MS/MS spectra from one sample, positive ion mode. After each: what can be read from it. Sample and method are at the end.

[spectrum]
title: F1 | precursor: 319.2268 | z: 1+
peak(69.0704, 0.09)
peak(81.0705, 0.09) C6H9+
peak(95.0861, 0.10) C7H11+
peak(107.0858, 0.06) C8H11+
peak(109.1016, 0.18) C8H13+
peak(137.1324, 0.05) C10H17+
peak(139.0756, 0.05) C8H11O2+
peak(147.1168, 0.15) C11H15+
peak(149.0962, 0.15) C10H13O+
peak(163.1483, 0.06) C12H19+
peak(165.1275, 0.26) C11H17O+
peak(191.1431, 0.19) C13H19O+
peak(199.1483, 0.07) C15H19+
peak(217.1586, 0.12) C15H21O+
peak(255.2108, 0.39) C19H27+ (loss of CH2O2 + H2O)
peak(273.2211, 0.22) C19H29O+ (loss of CH2O2)
peak(301.2155, 0.07)
peak(319.2267, 1.00) C20H31O3+ (precursor)
Result: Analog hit: 7-hydroxy-1,4a-dimethyl-9-oxo-7-propan-2-yl-2,3,4,4b,5,6,10,10a-octahydrophenanthrene-1-carboxylic acid | CC(C)C1(O)C=C2C(=O)CC3C(C)(C(=O)O)CCCC3(C)C2CC1 | [M+H-H2O]+ | delta +2.0157 | +H2. Ion formula C20H31O3+. The formula is firmer than the structure. It comes off at 602 s.

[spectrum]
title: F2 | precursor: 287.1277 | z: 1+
peak(66.0540, 0.05)
peak(81.0706, 0.04) C6H9+
peak(119.0854, 0.05) C9H11+
peak(238.0988, 0.05)
peak(240.0769, 0.06)
peak(245.1140, 0.05)
peak(251.1072, 0.06) C17H15O2+ (loss of 2 H2O)
peak(254.0938, 0.24) C16H14O3+•
peak(269.1173, 0.89) C17H17O3+ (loss of H2O)
peak(269.1491, 0.03)
peak(287.1277, 1.00) C17H19O4+ (precursor)
Result: Ion C17H19O4+, likely [M+H]+ of C17H18O4; structure open. Confidence 0.92. It comes off at 611 s.
Candidates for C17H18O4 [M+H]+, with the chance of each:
CCCc1cc(O)cc2cc3c(c(O)c12)C(=O)CCC3O (26%)
COc1cc(O)c2c(O)c3c(cc2c1)CC(C)(C)CC3=O (6%)
CCc1cccc2c(C(C)=CC(=O)O)cc(OC)c(O)c12 (3%)
other (65%)

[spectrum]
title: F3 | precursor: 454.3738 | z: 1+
peak(57.0707, 0.31) C4H9+
peak(71.0861, 0.23) C5H11+
peak(74.0968, 0.21)
peak(81.0957, 0.05)
peak(85.1015, 0.20) C6H13+
peak(89.0603, 1.00) C4H9O2+
peak(105.9308, 0.05)
peak(133.0863, 0.36) C6H13O3+
peak(177.1123, 0.07) C8H17O4+
peak(218.1084, 0.20)
peak(234.2315, 0.05)
peak(283.1747, 0.08)
peak(303.3392, 0.07)
Result: The ion is C23H52NO7+. Confidence 1.00. It comes off at 614 s.

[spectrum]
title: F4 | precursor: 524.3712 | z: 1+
peak(60.0814, 0.07) C3H10N+
peak(74.0970, 0.06) C4H12N+
peak(86.0969, 0.25) C5H12N+
peak(104.1074, 0.80) C5H14NO+
peak(125.0000, 0.09) C2H6O4P+
peak(184.0734, 1.00) C5H15NO4P+
peak(506.3618, 0.04) C26H53NO6P+ (loss of H2O)
peak(524.3780, 0.04) C26H55NO7P+ (precursor)
Result: Fragments are those of a lysophosphatidylcholine. Mass fits LPC 18:0, C26H54NO7P, as [M+H]+. It comes off at 616 s.

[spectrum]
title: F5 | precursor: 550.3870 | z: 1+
peak(60.0815, 0.06) C3H10N+
peak(86.0970, 0.24) C5H12N+
peak(104.1074, 0.67) C5H14NO+
peak(124.9999, 0.11) C2H6O4P+
peak(184.0734, 1.00) C5H15NO4P+
peak(532.3752, 0.03)
peak(550.3828, 0.05) C28H57NO7P+ (precursor)
Result: Level 3: LPC 20:1 | C28H56NO7P | [M+H]+. Double-bond position and branching are not determined. It comes off at 621 s.

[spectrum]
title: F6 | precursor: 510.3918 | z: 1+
peak(60.0815, 0.05) C3H10N+
peak(86.0970, 0.15) C5H12N+
peak(104.1074, 1.00) C5H14NO+
peak(124.9999, 0.08) C2H6O4P+
peak(184.0734, 0.19) C5H15NO4P+
peak(510.3916, 0.08) C26H57NO6P+ (precursor)
Result: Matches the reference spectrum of LPC O-18:0: C26H56NO6P, ion [M+H]+. It comes off at 626 s.

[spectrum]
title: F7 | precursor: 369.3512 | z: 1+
peak(69.0705, 0.32) C5H9+
peak(81.0704, 0.65) C6H9+
peak(83.0861, 0.36) C6H11+
peak(93.0703, 0.24) C7H9+
peak(95.0860, 0.72) C7H11+
peak(105.0702, 0.24) C8H9+
peak(107.0859, 0.26) C8H11+
peak(109.1015, 0.72) C8H13+
peak(119.0857, 0.24) C9H11+
peak(121.1013, 0.28) C9H13+
peak(123.1170, 0.30) C9H15+
peak(133.1012, 0.27) C10H13+
peak(135.1169, 0.57) C10H15+
peak(147.1168, 1.00) C11H15+
peak(149.1325, 0.28) C11H17+
peak(161.1324, 0.76) C12H17+
peak(175.1481, 0.29) C13H19+
peak(369.3513, 0.69) C27H45+ (precursor)
Result: The ion is C27H45+. Confidence 1.00. It comes off at 630 s.

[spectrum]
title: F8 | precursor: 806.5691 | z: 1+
peak(60.0815, 0.04) C3H10N+
peak(86.0969, 0.18) C5H12N+
peak(125.0000, 0.09) C2H6O4P+
peak(184.0733, 1.00) C5H15NO4P+
Result: Fragments are those of a phosphatidylcholine. Mass fits PC 38:6, C46H80NO8P, as [M+H]+. It comes off at 635 s.

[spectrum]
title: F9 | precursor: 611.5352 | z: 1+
peak(69.0706, 0.03)
peak(70.0657, 0.56) C4H8N+
peak(83.0861, 0.03)
peak(97.1015, 0.04)
peak(115.0869, 1.00) C5H11N2O+
peak(116.0708, 0.14) C5H10NO2+
peak(333.2909, 0.06) C21H37N2O+
peak(351.3004, 0.15) C21H39N2O2+
peak(352.2827, 0.08)
peak(369.3122, 0.09) C21H41N2O3+
peak(611.5331, 0.04) C36H71N2O5+ (precursor)
Result: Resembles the [M+H]+ spectrum of a known compound (CCCCCCCCCCCCCCC(=O)OC(CCCCCCC)CCCCCCC(=O)NC(CCCN)C(=O)O, m/z 597.5201); the precursor differs by +CH2. Ion C36H71N2O5+, neutral C36H70N2O5. The formula is firmer than the structure. It comes off at 638 s.

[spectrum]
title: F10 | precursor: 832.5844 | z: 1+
peak(60.0815, 0.06) C3H10N+
peak(86.0969, 0.21) C5H12N+
peak(125.0000, 0.11) C2H6O4P+
peak(184.0733, 1.00) C5H15NO4P+
peak(185.0769, 0.09)
peak(186.0778, 0.04)
peak(705.5248, 0.08) C42H74O6P+
Result: PC 40:7, C48H82NO8P, [M+H]+; phosphatidylcholine by its class-specific fragments. It comes off at 642 s.

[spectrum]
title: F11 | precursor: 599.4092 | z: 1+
peak(67.0549, 0.18) C5H7+
peak(93.0704, 0.30) C7H9+
peak(95.0860, 0.22) C7H11+
peak(97.0653, 0.24) C6H9O+
peak(105.0702, 0.21) C8H9+
peak(107.0856, 0.23) C8H11+
peak(109.1015, 1.00) C8H13+
peak(113.0965, 0.32) C7H13O+
peak(119.0858, 0.40) C9H11+
peak(121.1015, 0.16) C9H13+
peak(131.0855, 0.16) C10H11+
peak(135.0804, 0.18) C9H11O+
peak(143.0860, 0.16) C11H11+
peak(145.1014, 0.20) C11H13+
peak(147.0805, 0.37) C10H11O+
peak(155.1067, 0.37) C9H15O2+
peak(157.1013, 0.24) C12H13+
peak(159.0808, 0.20) C11H11O+
Result: The ion is C40H55O4+. Class: Prenol lipids. Confidence 0.92. It comes off at 648 s.

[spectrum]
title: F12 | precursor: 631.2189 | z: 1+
peak(75.0446, 0.03) C3H7O2+
peak(216.8858, 0.07)
peak(439.1925, 0.05)
peak(467.1889, 0.10)
peak(495.1816, 0.06)
peak(496.1897, 0.05)
peak(499.2134, 0.09)
peak(500.2219, 0.03)
peak(523.1759, 0.05) C32H27O7+
peak(525.1920, 0.06)
peak(526.1992, 0.05) C30H28N3O6+
peak(527.2081, 0.17)
peak(528.2194, 0.07) C35H30NO4+
peak(540.1805, 0.03)
peak(555.2028, 0.19) C34H27N4O4+ (loss of C2H4O3)
peak(571.1966, 0.11)
peak(587.2289, 0.13) C35H31N4O5+ (loss of CO2)
peak(631.2187, 1.00) C36H31N4O7+ (precursor)
Result: Ion C36H31N4O7+, likely [M+H]+ of C36H30N4O7; structure open. Class: Tetrapyrroles and derivatives. Confidence 0.91. It comes off at 665 s.
Candidates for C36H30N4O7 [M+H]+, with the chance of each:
C=CC1=C(C(=O)OC)c2cc3[nH]c(cc4nc(c5c6[nH]c(cc1n2)c(C)c6C(=O)C5C(=O)OC)C(C=CC(=O)O)=C4C)c(C)c3C=C (24%)
C=CC1=C(C(=O)OC)c2cc3[nH]c(cc4nc(c5c6[nH]c(cc1n2)c(C)c6C(=O)C5C(=O)O)C(C=CC(=O)OC)=C4C)c(C)c3C=C (in silico) (9%)
C=CC1=C(C)C2=CC3=NC(=C4C5=NC(=C(C)C5=C(O)C4C(=O)OC)C=c4[nH]c(c(CC(=O)O)c4C=C)=CC1=N2)C(C=CC(=O)O)=C3C (4%)
other (63%)

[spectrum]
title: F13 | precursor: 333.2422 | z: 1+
peak(55.0550, 0.25) C4H7+
peak(57.0342, 0.37) C3H5O+
peak(67.0549, 1.00) C5H7+
peak(69.0705, 0.25) C5H9+
peak(79.0548, 0.70) C6H7+
peak(81.0704, 0.74) C6H9+
peak(91.0547, 0.70) C7H7+
peak(93.0704, 0.80) C7H9+
peak(95.0860, 0.68) C7H11+
peak(105.0703, 0.61) C8H9+
peak(107.0859, 0.40) C8H11+
peak(109.1016, 0.21) C8H13+
peak(119.0858, 0.53) C9H11+
peak(121.1015, 0.30) C9H13+
peak(131.0856, 0.18) C10H11+
peak(133.1013, 0.28) C10H13+
peak(161.1326, 0.21) C12H17+
peak(333.2444, 0.31) C21H33O3+ (precursor)
Result: The ion is C21H33O3+. Confidence 1.00. It comes off at 674 s.

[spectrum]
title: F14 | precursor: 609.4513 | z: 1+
peak(67.0549, 0.71) C5H7+
peak(79.0548, 0.64) C6H7+
peak(81.0705, 0.91) C6H9+
peak(91.0547, 0.46) C7H7+
peak(93.0704, 1.00) C7H9+
peak(95.0860, 0.71) C7H11+
peak(107.0859, 0.49) C8H11+
peak(109.1016, 0.39) C8H13+
peak(119.0858, 0.42) C9H11+
peak(121.1015, 0.47) C9H13+
peak(131.0857, 0.47) C10H11+
peak(133.1013, 0.46) C10H13+
peak(135.1169, 0.55) C10H15+
peak(145.1012, 0.45) C11H13+
peak(159.1169, 0.44) C12H15+
peak(267.2106, 0.38)
peak(285.2212, 0.41)
peak(609.4525, 0.45) C39H61O5+ (precursor)
Result: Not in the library, but it fragments like DG 36:6 offset by -4.0313 = -H4. So [M+H]+ of C39H60O5. Likely change: four fewer hydrogens (two more double bonds or rings). The link is tentative. It comes off at 675 s.

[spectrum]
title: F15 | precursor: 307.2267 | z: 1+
peak(55.0549, 0.29) C4H7+
peak(57.0342, 0.36) C3H5O+
peak(67.0549, 0.91) C5H7+
peak(69.0705, 0.19) C5H9+
peak(79.0548, 0.57) C6H7+
peak(81.0704, 0.78) C6H9+
peak(91.0547, 0.30) C7H7+
peak(93.0704, 1.00) C7H9+
peak(95.0860, 0.46) C7H11+
peak(105.0703, 0.10) C8H9+
peak(107.0859, 0.33) C8H11+
peak(109.1015, 0.18) C8H13+
peak(119.0858, 0.09) C9H11+
peak(121.1014, 0.18) C9H13+
peak(131.0857, 0.10) C10H11+
peak(133.1013, 0.12) C10H13+
peak(135.1169, 0.29) C10H15+
peak(307.2280, 0.14) C19H31O3+ (precursor)
Result: The ion is C19H31O3+. Confidence 1.00. It comes off at 675 s.

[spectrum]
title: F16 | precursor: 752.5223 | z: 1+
peak(60.0815, 0.03)
peak(74.0971, 0.12) C4H12N+
peak(86.0969, 0.17) C5H12N+
peak(125.0000, 0.09) C2H6O4P+
peak(184.0734, 1.00) C5H15NO4P+
Result: Lipid: PC 34:5 (C42H74NO8P, [M+H]+). It comes off at 676 s.

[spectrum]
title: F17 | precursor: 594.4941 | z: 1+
peak(55.0549, 0.10) C4H7+
peak(57.0705, 0.17) C4H9+
peak(67.0549, 0.10) C5H7+
peak(69.0705, 0.22) C5H9+
peak(71.0859, 0.07) C5H11+
peak(74.0969, 0.25)
peak(81.0701, 0.11) C6H9+
peak(83.0861, 0.22) C6H11+
peak(89.0603, 1.00)
peak(95.0860, 0.10) C7H11+
peak(97.1014, 0.19) C7H13+
peak(109.1011, 0.08) C8H13+
peak(111.1171, 0.08) C8H15+
peak(133.0861, 0.44)
peak(177.1118, 0.12)
peak(217.8981, 0.17)
peak(303.3461, 0.07)
peak(310.3117, 0.06) C20H40NO+
Result: The ion is C32H68NO8+. Confidence 0.91. It comes off at 683 s.

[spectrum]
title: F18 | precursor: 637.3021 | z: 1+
peak(74.0967, 0.04)
peak(98.0644, 0.04)
peak(139.0246, 0.04)
peak(179.7789, 0.04)
peak(264.8026, 0.04)
peak(303.3311, 0.13)
peak(459.2168, 0.06) C29H31O5+
peak(485.2346, 0.13)
peak(503.2431, 0.14) C31H35O6+
peak(517.2637, 0.05)
peak(535.2706, 0.20) C33H35N4O3+
peak(545.2542, 1.00) C31H35N3O6+•
peak(563.2653, 0.11) C34H35N4O4+ (loss of C3H6O2)
peak(573.2526, 0.30)
peak(605.2772, 0.38) C36H37N4O5+ (loss of CH4O)
peak(637.3043, 0.35) C37H41N4O6+ (precursor)
Result: Ion C37H41N4O6+, likely [M+H]+ of C37H40N4O6; structure open. Confidence 0.97. It comes off at 684 s.
Candidates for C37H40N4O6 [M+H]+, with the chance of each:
C=Cc1c(C)c2cc3nc(c(CC(=O)OC)c4nc(cc5[nH]c(cc1[nH]2)c(C)c5CC)C(C)=C4C(=O)OC)C(=CCC(=O)OC)C3C (26%)
C=Cc1c(C)c2cc3nc(c(CCC(=O)OC)c4nc(cc5[nH]c(cc1[nH]2)c(C)c5CC)C(C)=C4C(=O)OC)C(CCC(=O)O)=C3C (3%)
other (71%)

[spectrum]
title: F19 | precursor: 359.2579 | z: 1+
peak(55.0550, 0.22) C4H7+
peak(57.0342, 0.36) C3H5O+
peak(67.0549, 1.00) C5H7+
peak(69.0706, 0.22) C5H9+
peak(79.0548, 0.82) C6H7+
peak(81.0704, 0.76) C6H9+
peak(91.0547, 0.94) C7H7+
peak(93.0704, 0.89) C7H9+
peak(95.0860, 0.64) C7H11+
peak(105.0703, 0.55) C8H9+
peak(107.0859, 0.38) C8H11+
peak(117.0702, 0.36) C9H9+
peak(119.0858, 0.48) C9H11+
peak(121.1013, 0.25) C9H13+
peak(129.0545, 0.31) C6H9O3+
peak(131.0857, 0.45) C10H11+
peak(133.1013, 0.24) C10H13+
peak(145.1013, 0.26) C11H13+
Result: The ion is C23H35O3+. Confidence 1.00. It comes off at 684 s.

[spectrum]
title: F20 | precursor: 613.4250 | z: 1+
peak(81.0704, 0.37) C6H9+
peak(93.0703, 0.51) C7H9+
peak(95.0860, 0.38) C7H11+
peak(105.0702, 0.56) C8H9+
peak(107.0859, 0.62) C8H11+
peak(109.1015, 0.37) C8H13+
peak(119.0857, 1.00) C9H11+
peak(121.1014, 0.51) C9H13+
peak(131.0857, 0.35) C10H11+
peak(133.1013, 0.68) C10H13+
peak(135.1170, 0.32) C10H15+
peak(145.1012, 0.71) C11H13+
peak(147.1168, 0.31) C11H15+
peak(157.1012, 0.46) C12H13+
peak(159.1171, 0.42) C12H15+
peak(171.1165, 0.33) C13H15+
peak(173.1326, 0.33) C13H17+
peak(175.1480, 0.25) C13H19+
Result: Level 3: related to the [M+H]+ ion of Astaxanthin, CC(C=CC=C(C)C=CC1C(C)C(=O)C(=O)CC1(C)C)=CC=CC=C(C)C=CC=C(C)C=CC1C(C)C(=O)C(=O)CC1(C)C, with +CH4 (+16.0313 Da). Likely C41H56O4, observed as [M+H]+. The scaffold is a hypothesis. It comes off at 692 s.

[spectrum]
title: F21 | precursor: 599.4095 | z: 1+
peak(81.0704, 0.50) C6H9+
peak(83.0861, 0.53) C6H11+
peak(93.0704, 0.70) C7H9+
peak(95.0860, 0.55) C7H11+
peak(97.0653, 0.59) C6H9O+
peak(105.0704, 0.59) C8H9+
peak(107.0859, 0.96) C8H11+
peak(109.1015, 0.46) C8H13+
peak(119.0859, 1.00) C9H11+
peak(121.1014, 0.78) C9H13+
peak(133.1014, 0.69) C10H13+
peak(145.1013, 0.78) C11H13+
peak(157.1015, 0.74) C12H13+
peak(159.1170, 0.50) C12H15+
peak(165.0913, 0.53)
peak(171.1166, 0.48) C13H15+
peak(197.1326, 0.44) C15H17+
peak(221.1539, 0.68)
Result: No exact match. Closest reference: Astaxanthin, CC(C=CC=C(C)C=CC1C(C)C(=O)C(=O)CC1(C)C)=CC=CC=C(C)C=CC=C(C)C=CC1C(C)C(=O)C(=O)CC1(C)C ([M+H]+ 597.3938), shifted by +2.0157 (+H2). Likely C40H54O4, observed as [M+H]+. The formula is firmer than the structure. It comes off at 693 s.

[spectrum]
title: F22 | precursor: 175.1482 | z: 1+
peak(55.0548, 0.03) C4H7+
peak(69.0704, 0.08) C5H9+
peak(81.0703, 0.03) C6H9+ (loss of C7H10)
peak(91.0544, 0.03) C7H7+ (loss of C6H12)
peak(93.0449, 0.03)
peak(93.0700, 0.02)
peak(95.0854, 0.04) C7H11+ (loss of C6H8)
peak(105.0703, 0.07) C8H9+ (loss of C5H10)
peak(107.0858, 0.02) C8H11+ (loss of C5H8)
peak(119.0858, 0.39) C9H11+ (loss of C4H8)
peak(133.1013, 0.47) C10H13+ (loss of C3H6)
peak(134.0716, 0.03)
peak(135.0790, 0.03)
peak(145.1008, 0.02) C11H13+ (loss of C2H6)
peak(147.1172, 0.13) C11H15+ (loss of C2H4)
peak(148.0866, 0.02)
peak(160.1245, 0.03)
peak(175.1481, 1.00) C13H19+ (precursor)
Result: The ion is C13H19+. Confidence 1.00. It comes off at 694 s.
Candidates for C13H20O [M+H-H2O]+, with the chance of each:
2,5,5-trimethyl-1,3,6,7-tetrahydronaphthalen-2-ol, CC1(O)CC=C2C(=CCCC2(C)C)C1 (12%)
CC1=CC2=CC(O)CC(C)(C)C2CC1 (in silico) (3%)
other (85%)

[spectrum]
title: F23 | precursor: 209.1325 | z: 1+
peak(117.9596, 0.02)
peak(165.0704, 0.02) C13H9+ (loss of C3H8)
peak(166.0766, 0.01)
peak(167.0851, 0.07) C13H11+ (loss of C3H6)
peak(179.0857, 0.27) C14H11+ (loss of C2H6)
peak(180.0929, 0.02)
peak(181.1012, 0.09) C14H13+ (loss of C2H4)
peak(194.1092, 0.40) C15H14+•
peak(209.1327, 1.00) C16H17+ (precursor)
Result: The ion is C16H17+. Confidence 0.99. It comes off at 694 s.

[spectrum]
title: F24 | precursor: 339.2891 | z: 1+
peak(55.0549, 0.53) C4H7+
peak(57.0342, 0.45) C3H5O+
peak(57.0706, 0.46) C4H9+
peak(67.0549, 0.42) C5H7+
peak(69.0705, 1.00) C5H9+
peak(71.0861, 0.26) C5H11+
peak(79.0548, 0.14) C6H7+
peak(81.0705, 0.55) C6H9+
peak(83.0861, 0.91) C6H11+
peak(93.0704, 0.28) C7H9+
peak(95.0859, 0.62) C7H11+
peak(97.1017, 0.53) C7H13+
peak(107.0860, 0.21) C8H11+
peak(109.1015, 0.33) C8H13+
peak(111.1170, 0.13) C8H15+
peak(121.1014, 0.35) C9H13+
peak(135.1171, 0.29) C10H15+
peak(339.2904, 0.72) C21H39O3+ (precursor)
Result: The ion is C21H39O3+. Confidence 1.00. It comes off at 695 s.

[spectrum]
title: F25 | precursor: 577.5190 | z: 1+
peak(55.0549, 0.37) C4H7+
peak(57.0706, 1.00) C4H9+
peak(67.0549, 0.59) C5H7+
peak(69.0705, 0.73) C5H9+
peak(71.0862, 0.73) C5H11+
peak(79.0549, 0.12) C6H7+
peak(81.0704, 0.84) C6H9+
peak(83.0861, 0.73) C6H11+
peak(85.1018, 0.49) C6H13+
peak(93.0702, 0.17) C7H9+
peak(95.0860, 1.00) C7H11+
peak(97.1017, 0.47) C7H13+
peak(109.1016, 0.52) C8H13+
peak(111.1174, 0.13) C8H15+
peak(121.1013, 0.29) C9H13+
peak(123.1171, 0.17) C9H15+
peak(135.1171, 0.18) C10H15+
peak(577.5186, 0.39) C37H69O4+ (precursor)
Result: The ion is C37H69O4+. Confidence 1.00. It comes off at 695 s.

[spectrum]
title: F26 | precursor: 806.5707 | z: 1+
peak(60.0814, 0.05) C3H10N+
peak(86.0970, 0.18) C5H12N+
peak(125.0000, 0.11) C2H6O4P+
peak(184.0735, 1.00) C5H15NO4P+
Result: PC 38:6, C46H80NO8P, [M+H]+; phosphatidylcholine by its class-specific fragments. It comes off at 696 s.

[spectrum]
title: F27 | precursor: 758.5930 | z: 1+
peak(55.0185, 0.04) C3H3O+
peak(57.0708, 0.02) C4H9+
peak(58.0658, 0.10) C3H8N+
peak(60.0814, 0.03)
peak(67.0550, 0.03) C5H7+
peak(74.0970, 0.03) C4H12N+
peak(79.0549, 0.03) C6H7+
peak(81.0703, 0.02) C6H9+
peak(91.0547, 0.04) C7H7+
peak(93.0704, 0.03) C7H9+
peak(97.0654, 0.02) C6H9O+
peak(100.1124, 0.12) C6H14N+
peak(144.1022, 0.08) C7H14NO2+
peak(162.1131, 0.02) C7H16NO3+
peak(236.1495, 0.03) C10H22NO5+
peak(474.3776, 0.05)
peak(520.3642, 0.05) C30H50NO6+
peak(758.5930, 1.00) C46H80NO7+ (precursor)
Result: Lipid: DGTS 36:5 (C46H79NO7, [M+H]+). Only the total of carbons and double bonds is known. It comes off at 707 s.

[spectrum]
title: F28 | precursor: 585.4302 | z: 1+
peak(81.0705, 0.34)
peak(93.0704, 0.58) C7H9+
peak(95.0859, 0.41) C7H11+
peak(105.0704, 0.43) C8H9+
peak(107.0860, 0.55) C8H11+
peak(109.1016, 0.40) C8H13+
peak(119.0857, 1.00) C9H11+
peak(121.1014, 0.90) C9H13+
peak(131.0855, 0.35) C10H11+
peak(133.1012, 0.54) C10H13+
peak(135.1164, 0.30) C10H15+
peak(145.1012, 0.70) C11H13+
peak(157.1013, 0.40) C12H13+
peak(159.1167, 0.45) C12H15+
peak(167.1066, 0.76)
peak(173.1326, 0.31) C13H17+
peak(175.1481, 0.27) C13H19+
peak(197.1322, 0.31) C15H17+
Result: Level 3: C40H56O3 | [M+H]+ | Antheraxanthin or isomer | CC(C=CC=C(C)C=CC1=C(C)CC(O)CC1(C)C)=CC=CC=C(C)C=CC=C(C)C=CC12OC1(C)CC(O)CC2(C)C. It comes off at 707 s.

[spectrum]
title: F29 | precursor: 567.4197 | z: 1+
peak(81.0705, 0.35) C6H9+
peak(93.0704, 0.59) C7H9+
peak(95.0860, 0.49) C7H11+
peak(105.0703, 0.45) C8H9+
peak(107.0859, 0.64) C8H11+
peak(109.1014, 0.37) C8H13+
peak(119.0858, 1.00) C9H11+
peak(121.1013, 0.52) C9H13+
peak(131.0858, 0.29) C10H11+
peak(133.1012, 0.71) C10H13+
peak(135.1170, 0.37) C10H15+
peak(143.0859, 0.28) C11H11+
peak(145.1012, 0.83) C11H13+
peak(157.1013, 0.43) C12H13+
peak(159.1170, 0.42) C12H15+
peak(171.1171, 0.28) C13H15+
peak(173.1324, 0.30) C13H17+
peak(175.1482, 0.30) C13H19+
Result: The ion is C40H55O2+. Confidence 1.00. It comes off at 708 s.

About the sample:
Source given for the study: environmental samples
Acquired on: Q Exactive HF
Study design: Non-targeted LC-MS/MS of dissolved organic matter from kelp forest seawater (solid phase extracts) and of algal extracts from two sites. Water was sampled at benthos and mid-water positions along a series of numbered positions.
Preparation in this study: Seawater extracted on PPL solid phase cartridges; algal tissue extracts; LC-MS/MS on Q Exactive HF.
Setting: kelp forest site 1
Material: algal tissue extract
Study: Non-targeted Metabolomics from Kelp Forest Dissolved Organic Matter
